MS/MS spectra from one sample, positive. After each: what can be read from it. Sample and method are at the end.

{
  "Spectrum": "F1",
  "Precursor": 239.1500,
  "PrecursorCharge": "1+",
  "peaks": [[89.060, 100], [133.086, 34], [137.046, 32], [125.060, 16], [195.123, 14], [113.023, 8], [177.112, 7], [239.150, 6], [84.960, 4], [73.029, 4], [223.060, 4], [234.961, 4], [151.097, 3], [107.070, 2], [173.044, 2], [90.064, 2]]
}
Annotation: Ion C10H23O6+, likely [M+H]+ of C10H22O6; structure open. Likely class: Organooxygen compounds. (p = 0.96). Retention 1.2 min.
Candidates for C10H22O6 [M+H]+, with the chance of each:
  pentaethylene glycol, OCCOCCOCCOCCOCCO 30%
  other 70%
Peak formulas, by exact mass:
  73.029: C3H5O2+ (C7H18O4 lost)
  89.060: C4H9O2+ (C6H14O4 lost)
  113.023: C5H5O3+ (C5H18O3 lost)
  125.060: C7H9O2+ (C3H14O4 lost)
  133.086: C6H13O3+ (C4H10O3 lost)
  177.112: C8H17O4+ (C2H6O2 lost)
  195.123: C8H19O5+ (C2H4O lost)
  239.150: C10H23O6+ precursor

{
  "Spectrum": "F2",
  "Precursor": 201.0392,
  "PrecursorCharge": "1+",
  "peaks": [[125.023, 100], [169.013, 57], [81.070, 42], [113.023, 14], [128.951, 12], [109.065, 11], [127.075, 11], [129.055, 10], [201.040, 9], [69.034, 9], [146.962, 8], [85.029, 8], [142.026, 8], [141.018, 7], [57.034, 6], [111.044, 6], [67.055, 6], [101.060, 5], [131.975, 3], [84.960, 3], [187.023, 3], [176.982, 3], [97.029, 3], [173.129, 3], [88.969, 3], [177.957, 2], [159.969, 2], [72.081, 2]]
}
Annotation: Tentative composition C8H9O6+. (p = 0.90). Retention 1.2 min.
Peak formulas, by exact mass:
  57.034: C3H5O+ (C5H4O5 lost)
  67.055: C5H7+ (C3H2O6 lost)
  69.034: C4H5O+ (C4H4O5 lost)
  85.029: C4H5O2+ (C4H4O4 lost)
  101.060: C5H9O2+ (C3O4 lost)
  111.044: C6H7O2+ (C2H2O4 lost)
  113.023: C5H5O3+ (C3H4O3 lost)
  125.023: C6H5O3+ (C2H4O3 lost)
  129.055: C6H9O3+ (C2O3 lost)
  141.018: C6H5O4+ (C2H4O2 lost)
  169.013: C7H5O5+ (CH4O lost)
  201.040: C8H9O6+ precursor

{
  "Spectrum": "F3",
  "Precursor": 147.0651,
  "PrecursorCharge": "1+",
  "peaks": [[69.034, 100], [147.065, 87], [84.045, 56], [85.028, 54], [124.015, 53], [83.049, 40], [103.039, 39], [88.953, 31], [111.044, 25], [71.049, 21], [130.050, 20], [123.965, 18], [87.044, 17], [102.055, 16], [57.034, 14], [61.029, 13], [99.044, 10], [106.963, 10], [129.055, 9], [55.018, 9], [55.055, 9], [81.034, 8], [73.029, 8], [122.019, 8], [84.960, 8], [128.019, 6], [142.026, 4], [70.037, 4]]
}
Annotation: The ion is C6H11O4+. (p = 1.00). Retention 1.2 min.
Peak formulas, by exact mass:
  55.018: C3H3O+ (C3H8O3 lost)
  55.055: C4H7+ (C2H4O4 lost)
  57.034: C3H5O+ (C3H6O3 lost)
  61.029: C2H5O2+ (C4H6O2 lost)
  69.034: C4H5O+ (C2H6O3 lost)
  71.049: C4H7O+ (C2H4O3 lost)
  73.029: C3H5O2+ (C3H6O2 lost)
  81.034: C5H5O+ (CH6O3 lost)
  83.049: C5H7O+ (CH2O2 + H2O lost)
  85.028: C4H5O2+ (C2H6O2 lost)
  87.044: C4H7O2+ (C2H4O2 lost)
  99.044: C5H7O2+ (CH4O2 lost)
  103.039: C4H7O3+ (C2H4O lost)
  111.044: C6H7O2+ (2 H2O lost)
  129.055: C6H9O3+ (H2O lost)
  147.065: C6H11O4+ precursor

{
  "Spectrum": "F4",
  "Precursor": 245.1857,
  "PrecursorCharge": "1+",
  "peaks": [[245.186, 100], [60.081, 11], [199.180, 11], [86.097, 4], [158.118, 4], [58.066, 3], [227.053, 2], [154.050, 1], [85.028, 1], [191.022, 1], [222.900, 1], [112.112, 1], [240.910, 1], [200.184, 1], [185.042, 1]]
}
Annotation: The ion is C12H25N2O3+. Likely class: Carboxylic acids and derivatives. (p = 1.00). Retention 1.2 min.
Peak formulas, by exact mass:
  58.066: C3H8N+ (C9H17NO3 lost)
  60.081: C3H10N+ (C9H15NO3 lost)
  85.028: C4H5O2+ (C8H20N2O lost)
  86.097: C5H12N+ (C7H13NO3 lost)
  112.112: C7H14N+ (C5H11NO3 lost)
  158.118: C8H16NO2+ (C4H9NO lost)
  199.180: C11H23N2O+ (CH2O2 lost)
  245.186: C12H25N2O3+ precursor

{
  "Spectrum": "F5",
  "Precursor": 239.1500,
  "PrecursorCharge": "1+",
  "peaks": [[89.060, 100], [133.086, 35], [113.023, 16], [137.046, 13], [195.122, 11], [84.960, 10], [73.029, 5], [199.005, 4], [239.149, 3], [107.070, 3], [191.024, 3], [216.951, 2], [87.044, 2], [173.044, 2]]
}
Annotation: Ion C10H23O6+, likely [M+H]+ of C10H22O6; structure open. (p = 0.98). Retention 1.4 min.
Candidates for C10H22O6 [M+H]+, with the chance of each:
  pentaethylene glycol, OCCOCCOCCOCCOCCO 30%
  other 70%
Peak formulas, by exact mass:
  73.029: C3H5O2+ (C7H18O4 lost)
  89.060: C4H9O2+ (C6H14O4 lost)
  113.023: C5H5O3+ (C5H18O3 lost)
  133.086: C6H13O3+ (C4H10O3 lost)
  195.122: C8H19O5+ (C2H4O lost)
  239.149: C10H23O6+ precursor

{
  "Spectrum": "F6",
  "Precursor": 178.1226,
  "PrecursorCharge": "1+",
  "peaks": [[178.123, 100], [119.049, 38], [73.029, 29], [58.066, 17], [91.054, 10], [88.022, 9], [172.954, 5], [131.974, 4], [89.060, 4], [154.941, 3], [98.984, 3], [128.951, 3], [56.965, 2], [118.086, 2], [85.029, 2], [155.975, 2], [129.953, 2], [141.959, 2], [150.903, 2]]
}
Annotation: The ion is C11H16NO+. (p = 1.00). Retention 1.4 min.
Candidates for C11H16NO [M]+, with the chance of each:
  trimethyl(phenacyl)azanium, C[N+](C)(C)CC(=O)c1ccccc1 40%
  (2-formylphenyl)methyl-trimethylazanium, C[N+](C)(C)Cc1ccccc1C=O 14%
  (3-formylphenyl)methyl-trimethylazanium, C[N+](C)(C)Cc1cccc(C=O)c1 10%
  (4-formylphenyl)methyl-trimethylazanium, C[N+](C)(C)Cc1ccc(C=O)cc1 3%
  other 33%
Peak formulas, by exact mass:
  58.066: C3H8N+ (C8H8O lost)
  91.054: C7H7+ (C4H9NO lost)
  119.049: C8H7O+ (C3H9N lost)
  178.123: C11H16NO+ precursor

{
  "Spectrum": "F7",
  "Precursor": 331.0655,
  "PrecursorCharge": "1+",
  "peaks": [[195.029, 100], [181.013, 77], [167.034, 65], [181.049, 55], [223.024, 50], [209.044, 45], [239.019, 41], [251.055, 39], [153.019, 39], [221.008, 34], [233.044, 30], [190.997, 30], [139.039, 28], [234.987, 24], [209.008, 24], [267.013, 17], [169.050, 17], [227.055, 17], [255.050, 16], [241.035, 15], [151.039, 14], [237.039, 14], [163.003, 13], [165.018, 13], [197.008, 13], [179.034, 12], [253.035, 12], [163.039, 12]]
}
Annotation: The ion is C13H15O10+. (p = 0.96). Retention 1.5 min.
Peak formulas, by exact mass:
  139.039: C7H7O3+ (C6H8O7 lost)
  151.039: C8H7O3+ (C5H8O7 lost)
  153.019: C7H5O4+ (C6H10O6 lost)
  163.039: C9H7O3+ (C4H8O7 lost)
  165.018: C8H5O4+ (C5H10O6 lost)
  167.034: C8H7O4+ (C5H8O6 lost)
  169.050: C8H9O4+ (C5H6O6 lost)
  179.034: C9H7O4+ (C4H8O6 lost)
  181.013: C8H5O5+ (C5H10O5 lost)
  181.049: C9H9O4+ (C4H6O6 lost)
  195.029: C9H7O5+ (C4H8O5 lost)
  197.008: C8H5O6+ (C5H10O4 lost)
  209.008: C9H5O6+ (C4H10O4 lost)
  209.044: C10H9O5+ (C3H6O5 lost)
  223.024: C10H7O6+ (C3H8O4 lost)
  227.055: C10H11O6+ (C3H4O4 lost)
  233.044: C12H9O5+ (CH6O5 lost)
  237.039: C11H9O6+ (C2H6O4 lost)
  239.019: C10H7O7+ (C3H8O3 lost)
  241.035: C10H9O7+ (C3H6O3 lost)
  251.055: C12H11O6+ (CH4O4 lost)
  253.035: C11H9O7+ (C2H6O3 lost)
  255.050: C11H11O7+ (C2H4O3 lost)
  267.013: C11H7O8+ (C2H8O2 lost)

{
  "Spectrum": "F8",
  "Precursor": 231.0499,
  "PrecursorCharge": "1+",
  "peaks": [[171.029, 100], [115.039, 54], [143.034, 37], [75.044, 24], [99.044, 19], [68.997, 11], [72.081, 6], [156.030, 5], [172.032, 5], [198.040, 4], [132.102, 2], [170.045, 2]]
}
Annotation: Ion C9H11O7+, likely [M+H]+ of C9H10O7; structure open. (p = 0.91). Retention 1.6 min.
Candidates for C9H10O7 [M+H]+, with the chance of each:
  dimethyl (2S)-4-methoxy-5-oxo-2H-furan-2,3-dicarboxylate, COC(=O)C1=C(OC)C(=O)OC1C(=O)OC 12%
  COC(=O)C1=CC(=O)OC1(OC)C(=O)OC (in silico) 3%
  other 85%
Peak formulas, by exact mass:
  68.997: C3HO2+ (C6H10O5 lost)
  75.044: C3H7O2+ (C6H4O5 lost)
  99.044: C5H7O2+ (C4H4O5 lost)
  115.039: C5H7O3+ (C4H4O4 lost)
  143.034: C6H7O4+ (C3H4O3 lost)
  171.029: C7H7O5+ (C2H4O2 lost)

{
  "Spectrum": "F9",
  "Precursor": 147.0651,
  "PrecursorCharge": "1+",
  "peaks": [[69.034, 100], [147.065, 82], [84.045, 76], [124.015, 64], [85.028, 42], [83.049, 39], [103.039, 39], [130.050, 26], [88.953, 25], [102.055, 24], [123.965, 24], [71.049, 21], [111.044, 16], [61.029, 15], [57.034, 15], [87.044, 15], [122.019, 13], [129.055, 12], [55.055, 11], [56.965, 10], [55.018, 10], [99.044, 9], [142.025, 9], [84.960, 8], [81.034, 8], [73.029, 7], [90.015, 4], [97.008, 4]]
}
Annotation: The ion is C6H11O4+. (p = 1.00). Retention 1.6 min.
Peak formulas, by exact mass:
  55.018: C3H3O+ (C3H8O3 lost)
  55.055: C4H7+ (C2H4O4 lost)
  57.034: C3H5O+ (C3H6O3 lost)
  61.029: C2H5O2+ (C4H6O2 lost)
  69.034: C4H5O+ (C2H6O3 lost)
  71.049: C4H7O+ (C2H4O3 lost)
  73.029: C3H5O2+ (C3H6O2 lost)
  81.034: C5H5O+ (CH6O3 lost)
  83.049: C5H7O+ (CH2O2 + H2O lost)
  85.028: C4H5O2+ (C2H6O2 lost)
  87.044: C4H7O2+ (C2H4O2 lost)
  99.044: C5H7O2+ (CH4O2 lost)
  103.039: C4H7O3+ (C2H4O lost)
  111.044: C6H7O2+ (2 H2O lost)
  129.055: C6H9O3+ (H2O lost)
  147.065: C6H11O4+ precursor

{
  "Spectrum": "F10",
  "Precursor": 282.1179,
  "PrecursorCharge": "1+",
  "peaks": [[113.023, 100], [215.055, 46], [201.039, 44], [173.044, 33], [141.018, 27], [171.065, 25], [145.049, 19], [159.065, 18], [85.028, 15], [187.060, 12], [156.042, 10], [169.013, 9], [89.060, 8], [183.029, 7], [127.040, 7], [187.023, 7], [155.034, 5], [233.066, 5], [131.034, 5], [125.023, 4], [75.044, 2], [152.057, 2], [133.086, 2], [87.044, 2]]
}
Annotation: Ion C10H20NO8+, likely [M+NH4]+ of C10H16O8; structure open. (p = 0.99). Retention 1.6 min.
Peak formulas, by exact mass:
  85.028: C4H5O2+ (C6H15NO6 lost)
  89.060: C4H9O2+ (C6H11NO6 lost)
  113.023: C5H5O3+ (C5H15NO5 lost)
  125.023: C6H5O3+ (C4H15NO5 lost)
  127.040: C6H7O3+ (C4H13NO5 lost)
  131.034: C5H7O4+ (C5H13NO4 lost)
  141.018: C6H5O4+ (C4H15NO4 lost)
  145.049: C6H9O4+ (C4H11NO4 lost)
  155.034: C7H7O4+ (C3H13NO4 lost)
  156.042: C7H8O4+•
  159.065: C7H11O4+ (C3H9NO4 lost)
  169.013: C7H5O5+ (C3H15NO3 lost)
  171.065: C8H11O4+ (C2H9NO4 lost)
  173.044: C7H9O5+ (C3H11NO3 lost)
  183.029: C8H7O5+ (C2H13NO3 lost)
  187.023: C7H7O6+ (C3H13NO2 lost)
  187.060: C8H11O5+ (C2H9NO3 lost)
  201.039: C8H9O6+ (C2H11NO2 lost)
  215.055: C9H11O6+ (CH9NO2 lost)
  233.066: C9H13O7+ (CH7NO lost)

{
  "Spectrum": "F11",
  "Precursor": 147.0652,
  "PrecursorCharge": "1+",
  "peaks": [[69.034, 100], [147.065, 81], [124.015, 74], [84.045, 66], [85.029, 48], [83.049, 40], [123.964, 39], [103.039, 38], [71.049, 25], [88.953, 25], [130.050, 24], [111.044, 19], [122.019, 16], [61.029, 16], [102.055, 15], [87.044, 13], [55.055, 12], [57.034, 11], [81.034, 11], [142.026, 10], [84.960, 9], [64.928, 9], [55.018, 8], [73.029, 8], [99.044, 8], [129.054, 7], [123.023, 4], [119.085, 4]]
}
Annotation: The ion is C6H11O4+. (p = 1.00). Retention 1.8 min.
Peak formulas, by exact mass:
  55.018: C3H3O+ (C3H8O3 lost)
  55.055: C4H7+ (C2H4O4 lost)
  57.034: C3H5O+ (C3H6O3 lost)
  61.029: C2H5O2+ (C4H6O2 lost)
  69.034: C4H5O+ (C2H6O3 lost)
  71.049: C4H7O+ (C2H4O3 lost)
  73.029: C3H5O2+ (C3H6O2 lost)
  81.034: C5H5O+ (CH6O3 lost)
  83.049: C5H7O+ (CH2O2 + H2O lost)
  85.029: C4H5O2+ (C2H6O2 lost)
  87.044: C4H7O2+ (C2H4O2 lost)
  99.044: C5H7O2+ (CH4O2 lost)
  103.039: C4H7O3+ (C2H4O lost)
  111.044: C6H7O2+ (2 H2O lost)
  129.054: C6H9O3+ (H2O lost)
  147.065: C6H11O4+ precursor

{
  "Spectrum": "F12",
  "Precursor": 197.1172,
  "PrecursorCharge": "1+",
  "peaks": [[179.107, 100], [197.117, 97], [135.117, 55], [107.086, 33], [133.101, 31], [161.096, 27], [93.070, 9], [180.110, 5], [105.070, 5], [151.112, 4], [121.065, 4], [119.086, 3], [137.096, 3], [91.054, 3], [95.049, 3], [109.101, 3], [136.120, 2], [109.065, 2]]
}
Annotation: [M+H]+ of Loliolide (C11H16O3); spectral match. C1(=O)C=C2C(C)(C)CC(O)CC2(C)O1. Retention 2.2 min.
Peak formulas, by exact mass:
  91.054: C7H7+ (C4H10O3 lost)
  93.070: C7H9+ (C4H8O3 lost)
  95.049: C6H7O+ (C5H10O2 lost)
  105.070: C8H9+ (C3H8O3 lost)
  107.086: C8H11+ (C3H6O3 lost)
  109.065: C7H9O+ (C4H8O2 lost)
  109.101: C8H13+ (C3H4O3 lost)
  119.086: C9H11+ (C2H6O3 lost)
  121.065: C8H9O+ (C3H8O2 lost)
  133.101: C10H13+ (CH2O2 + H2O lost)
  135.117: C10H15+ (CH2O3 lost)
  137.096: C9H13O+ (C2H4O2 lost)
  151.112: C10H15O+ (CH2O2 lost)
  161.096: C11H13O+ (2 H2O lost)
  179.107: C11H15O2+ (H2O lost)
  197.117: C11H17O3+ precursor

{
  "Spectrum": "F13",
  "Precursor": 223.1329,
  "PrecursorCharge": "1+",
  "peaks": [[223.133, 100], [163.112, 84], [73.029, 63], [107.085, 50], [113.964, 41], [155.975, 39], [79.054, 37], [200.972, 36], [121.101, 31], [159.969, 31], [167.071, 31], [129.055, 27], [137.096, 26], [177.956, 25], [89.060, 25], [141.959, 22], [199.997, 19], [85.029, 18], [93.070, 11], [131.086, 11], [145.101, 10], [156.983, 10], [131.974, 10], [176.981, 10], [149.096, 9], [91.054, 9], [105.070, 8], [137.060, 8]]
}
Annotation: The ion is C13H19O3+. (p = 0.99). Retention 2.2 min.
Peak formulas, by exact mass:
  73.029: C3H5O2+ (C10H14O lost)
  79.054: C6H7+ (C7H12O3 lost)
  85.029: C4H5O2+ (C9H14O lost)
  91.054: C7H7+ (C6H12O3 lost)
  93.070: C7H9+ (C6H10O3 lost)
  105.070: C8H9+ (C5H10O3 lost)
  107.085: C8H11+ (C5H8O3 lost)
  121.101: C9H13+ (C4H6O3 lost)
  129.055: C6H9O3+ (C7H10 lost)
  131.086: C10H11+ (C3H8O3 lost)
  137.060: C8H9O2+ (C5H10O lost)
  137.096: C9H13O+ (C4H6O2 lost)
  145.101: C11H13+ (C2H6O3 lost)
  149.096: C10H13O+ (C3H6O2 lost)
  163.112: C11H15O+ (C2H4O2 lost)
  167.071: C9H11O3+ (C4H8 lost)
  223.133: C13H19O3+ precursor

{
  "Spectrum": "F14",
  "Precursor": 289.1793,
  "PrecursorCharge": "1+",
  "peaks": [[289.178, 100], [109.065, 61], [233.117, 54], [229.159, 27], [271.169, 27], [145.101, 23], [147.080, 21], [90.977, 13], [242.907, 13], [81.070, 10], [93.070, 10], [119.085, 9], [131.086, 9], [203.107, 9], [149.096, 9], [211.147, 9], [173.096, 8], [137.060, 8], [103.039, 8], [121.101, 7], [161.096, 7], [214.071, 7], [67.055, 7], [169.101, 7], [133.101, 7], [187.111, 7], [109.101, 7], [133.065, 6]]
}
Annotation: The ion is C18H25O3+. (p = 0.99). Retention 2.6 min.
Peak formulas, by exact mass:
  67.055: C5H7+
  81.070: C6H9+
  93.070: C7H9+ (C11H16O3 lost)
  103.039: C4H7O3+ (C14H18 lost)
  109.065: C7H9O+ (C11H16O2 lost)
  109.101: C8H13+ (C10H12O3 lost)
  119.085: C9H11+ (C9H14O3 lost)
  121.101: C9H13+ (C9H12O3 lost)
  131.086: C10H11+ (C8H14O3 lost)
  133.065: C9H9O+ (C9H16O2 lost)
  133.101: C10H13+ (C8H12O3 lost)
  137.060: C8H9O2+ (C10H16O lost)
  145.101: C11H13+ (C7H12O3 lost)
  147.080: C10H11O+ (C8H14O2 lost)
  149.096: C10H13O+ (C8H12O2 lost)
  161.096: C11H13O+ (C7H12O2 lost)
  169.101: C13H13+ (C5H12O3 lost)
  173.096: C12H13O+ (C6H12O2 lost)
  187.111: C13H15O+ (C5H10O2 lost)
  203.107: C13H15O2+ (C5H10O lost)
  211.147: C16H19+ (C2H6O3 lost)
  229.159: C16H21O+ (C2H4O2 lost)
  233.117: C14H17O3+ (C4H8 lost)
  271.169: C18H23O2+ (H2O lost)
  289.178: C18H25O3+ precursor

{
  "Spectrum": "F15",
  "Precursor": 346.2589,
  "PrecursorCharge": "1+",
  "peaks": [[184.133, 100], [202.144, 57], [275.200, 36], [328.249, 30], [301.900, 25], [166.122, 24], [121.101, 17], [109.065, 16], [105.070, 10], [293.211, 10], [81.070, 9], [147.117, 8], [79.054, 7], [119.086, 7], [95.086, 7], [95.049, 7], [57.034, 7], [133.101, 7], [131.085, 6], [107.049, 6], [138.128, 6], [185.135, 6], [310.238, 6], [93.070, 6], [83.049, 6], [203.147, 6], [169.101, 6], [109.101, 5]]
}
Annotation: Tentative composition C18H36NO5+. (p = 0.88). Retention 2.6 min.
Peak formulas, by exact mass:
  57.034: C3H5O+
  79.054: C6H7+
  81.070: C6H9+
  83.049: C5H7O+
  93.070: C7H9+
  95.049: C6H7O+
  95.086: C7H11+
  105.070: C8H9+
  107.049: C7H7O+
  109.065: C7H9O+
  109.101: C8H13+
  119.086: C9H11+
  121.101: C9H13+
  131.085: C10H11+
  133.101: C10H13+
  138.128: C9H16N+
  147.117: C11H15+ (C7H21NO5 lost)
  166.122: C10H16NO+ (C8H20O4 lost)
  169.101: C13H13+ (C5H23NO5 lost)
  184.133: C10H18NO2+ (C8H18O3 lost)
  202.144: C10H20NO3+ (C8H16O2 lost)
  275.200: C18H27O2+ (H9NO3 lost)
  293.211: C18H29O3+ (2 H2O + NH3 lost)
  310.238: C18H32NO3+ (2 H2O lost)
  328.249: C18H34NO4+ (H2O lost)

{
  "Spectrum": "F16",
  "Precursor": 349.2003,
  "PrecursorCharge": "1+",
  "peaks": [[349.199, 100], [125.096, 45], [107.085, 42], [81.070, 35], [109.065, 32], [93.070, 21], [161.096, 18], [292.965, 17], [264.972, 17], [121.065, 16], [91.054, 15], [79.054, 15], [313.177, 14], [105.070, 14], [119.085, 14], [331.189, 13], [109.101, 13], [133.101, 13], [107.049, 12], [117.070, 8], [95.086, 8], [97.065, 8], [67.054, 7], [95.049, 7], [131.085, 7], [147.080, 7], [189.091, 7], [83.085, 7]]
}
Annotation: The ion is C20H29O5+. (p = 1.00). Retention 2.8 min.
Peak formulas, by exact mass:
  67.054: C5H7+
  79.054: C6H7+
  81.070: C6H9+
  83.085: C6H11+
  91.054: C7H7+
  93.070: C7H9+
  95.049: C6H7O+
  95.086: C7H11+
  97.065: C6H9O+
  105.070: C8H9+
  107.049: C7H7O+
  107.085: C8H11+
  109.065: C7H9O+
  109.101: C8H13+
  117.070: C9H9+
  119.085: C9H11+
  121.065: C8H9O+
  125.096: C8H13O+
  131.085: C10H11+
  133.101: C10H13+
  147.080: C10H11O+
  161.096: C11H13O+ (C9H16O4 lost)
  189.091: C12H13O2+ (C8H16O3 lost)
  331.189: C20H27O4+ (H2O lost)
  349.199: C20H29O5+ precursor

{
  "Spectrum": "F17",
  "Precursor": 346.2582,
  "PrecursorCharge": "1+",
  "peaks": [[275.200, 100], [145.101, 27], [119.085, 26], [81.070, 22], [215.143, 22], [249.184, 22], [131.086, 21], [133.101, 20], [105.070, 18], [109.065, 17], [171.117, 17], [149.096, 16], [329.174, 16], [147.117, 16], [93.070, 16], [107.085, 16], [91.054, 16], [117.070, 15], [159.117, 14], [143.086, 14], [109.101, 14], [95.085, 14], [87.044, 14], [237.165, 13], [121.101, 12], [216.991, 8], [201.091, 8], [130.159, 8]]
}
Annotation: Ion C18H36NO5+, likely [M+NH4]+ of C18H32O5; structure open. (p = 0.93). Retention 2.8 min.
Candidates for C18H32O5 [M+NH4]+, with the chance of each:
  9-epi-9-F1t-PhytoP, CCC1C(O)CC(O)C1C=CC(O)CCCCCCCC(=O)O 12%
  other 88%
Peak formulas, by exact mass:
  81.070: C6H9+
  87.044: C4H7O2+
  91.054: C7H7+
  93.070: C7H9+
  95.085: C7H11+
  105.070: C8H9+
  107.085: C8H11+
  109.065: C7H9O+
  109.101: C8H13+
  117.070: C9H9+
  119.085: C9H11+
  121.101: C9H13+
  131.086: C10H11+
  133.101: C10H13+
  143.086: C11H11+
  145.101: C11H13+
  147.117: C11H15+ (C7H21NO5 lost)
  149.096: C10H13O+ (C8H23NO4 lost)
  159.117: C12H15+ (C6H21NO5 lost)
  171.117: C13H15+ (C5H21NO5 lost)
  215.143: C15H19O+ (C3H17NO4 lost)
  249.184: C16H25O2+ (C2H11NO3 lost)
  275.200: C18H27O2+ (H9NO3 lost)

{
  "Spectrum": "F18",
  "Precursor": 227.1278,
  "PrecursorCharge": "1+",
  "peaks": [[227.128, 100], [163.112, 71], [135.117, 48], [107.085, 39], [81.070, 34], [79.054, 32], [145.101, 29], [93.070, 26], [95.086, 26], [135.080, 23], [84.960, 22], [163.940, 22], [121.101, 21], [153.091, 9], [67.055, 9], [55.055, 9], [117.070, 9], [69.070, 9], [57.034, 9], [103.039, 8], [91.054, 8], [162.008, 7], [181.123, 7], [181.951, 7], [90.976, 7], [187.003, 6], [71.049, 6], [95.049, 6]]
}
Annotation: The ion is C12H19O4+. (p = 1.00). Retention 2.8 min.
Peak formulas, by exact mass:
  55.055: C4H7+ (C8H12O4 lost)
  57.034: C3H5O+ (C9H14O3 lost)
  67.055: C5H7+ (C7H12O4 lost)
  69.070: C5H9+ (C7H10O4 lost)
  71.049: C4H7O+ (C8H12O3 lost)
  79.054: C6H7+ (C6H12O4 lost)
  81.070: C6H9+ (C6H10O4 lost)
  91.054: C7H7+ (C5H12O4 lost)
  93.070: C7H9+ (C5H10O4 lost)
  95.049: C6H7O+ (C6H12O3 lost)
  95.086: C7H11+ (C5H8O4 lost)
  103.039: C4H7O3+ (C8H12O lost)
  107.085: C8H11+ (C4H8O4 lost)
  117.070: C9H9+ (C3H10O4 lost)
  121.101: C9H13+ (C3H6O4 lost)
  135.080: C9H11O+ (C3H8O3 lost)
  135.117: C10H15+ (C2H4O4 lost)
  145.101: C11H13+ (CH6O4 lost)
  153.091: C9H13O2+ (C3H6O2 lost)
  163.112: C11H15O+ (CH2O2 + H2O lost)
  181.123: C11H17O2+ (CH2O2 lost)
  227.128: C12H19O4+ precursor

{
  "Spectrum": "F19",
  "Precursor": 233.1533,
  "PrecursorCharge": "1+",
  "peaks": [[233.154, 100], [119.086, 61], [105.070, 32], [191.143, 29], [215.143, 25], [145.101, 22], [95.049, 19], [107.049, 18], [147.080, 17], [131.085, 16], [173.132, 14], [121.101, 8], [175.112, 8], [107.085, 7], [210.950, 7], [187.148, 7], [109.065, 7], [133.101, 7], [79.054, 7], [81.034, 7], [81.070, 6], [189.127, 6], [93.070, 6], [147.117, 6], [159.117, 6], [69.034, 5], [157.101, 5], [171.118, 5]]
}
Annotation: The ion is C15H21O2+. (p = 0.99). Retention 2.8 min.
Peak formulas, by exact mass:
  69.034: C4H5O+ (C11H16O lost)
  79.054: C6H7+ (C9H14O2 lost)
  81.034: C5H5O+ (C10H16O lost)
  81.070: C6H9+ (C9H12O2 lost)
  93.070: C7H9+ (C8H12O2 lost)
  95.049: C6H7O+ (C9H14O lost)
  105.070: C8H9+ (C7H12O2 lost)
  107.049: C7H7O+ (C8H14O lost)
  107.085: C8H11+ (C7H10O2 lost)
  109.065: C7H9O+ (C8H12O lost)
  119.086: C9H11+ (C6H10O2 lost)
  121.101: C9H13+ (C6H8O2 lost)
  131.085: C10H11+ (C5H10O2 lost)
  133.101: C10H13+ (C5H8O2 lost)
  145.101: C11H13+ (C4H8O2 lost)
  147.080: C10H11O+ (C5H10O lost)
  147.117: C11H15+ (C4H6O2 lost)
  157.101: C12H13+ (C3H8O2 lost)
  159.117: C12H15+ (C3H6O2 lost)
  173.132: C13H17+ (C2H4O2 lost)
  175.112: C12H15O+ (C3H6O lost)
  187.148: C14H19+ (CH2O2 lost)
  189.127: C13H17O+ (C2H4O lost)
  191.143: C13H19O+ (C2H2O lost)
  215.143: C15H19O+ (H2O lost)
  233.154: C15H21O2+ precursor

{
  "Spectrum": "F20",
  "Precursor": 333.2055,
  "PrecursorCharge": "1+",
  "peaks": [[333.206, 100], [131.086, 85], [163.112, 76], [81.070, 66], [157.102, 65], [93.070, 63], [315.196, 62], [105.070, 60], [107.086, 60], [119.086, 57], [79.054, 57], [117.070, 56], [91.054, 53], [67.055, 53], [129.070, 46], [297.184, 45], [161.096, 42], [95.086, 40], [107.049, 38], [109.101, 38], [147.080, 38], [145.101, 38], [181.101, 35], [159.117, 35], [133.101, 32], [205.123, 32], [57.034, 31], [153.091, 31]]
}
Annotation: The ion is C20H29O4+. (p = 1.00). Retention 2.9 min.
Peak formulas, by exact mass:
  57.034: C3H5O+
  67.055: C5H7+
  79.054: C6H7+
  81.070: C6H9+
  91.054: C7H7+
  93.070: C7H9+
  95.086: C7H11+
  105.070: C8H9+
  107.049: C7H7O+
  107.086: C8H11+
  109.101: C8H13+
  117.070: C9H9+
  119.086: C9H11+
  129.070: C10H9+
  131.086: C10H11+
  133.101: C10H13+
  145.101: C11H13+ (C9H16O4 lost)
  147.080: C10H11O+ (C10H18O3 lost)
  153.091: C9H13O2+ (C11H16O2 lost)
  157.102: C12H13+ (C8H16O4 lost)
  159.117: C12H15+ (C8H14O4 lost)
  161.096: C11H13O+ (C9H16O3 lost)
  163.112: C11H15O+ (C9H14O3 lost)
  181.101: C14H13+ (C6H16O4 lost)
  205.123: C13H17O2+ (C7H12O2 lost)
  297.184: C20H25O2+ (2 H2O lost)
  315.196: C20H27O3+ (H2O lost)
  333.206: C20H29O4+ precursor

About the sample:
Source given for the study: environmental samples
Acquired on: Q Exactive
Preparation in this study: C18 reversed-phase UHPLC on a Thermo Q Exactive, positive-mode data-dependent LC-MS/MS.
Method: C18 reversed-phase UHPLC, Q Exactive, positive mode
Study: EMP 500 Metabolomics
Keywords: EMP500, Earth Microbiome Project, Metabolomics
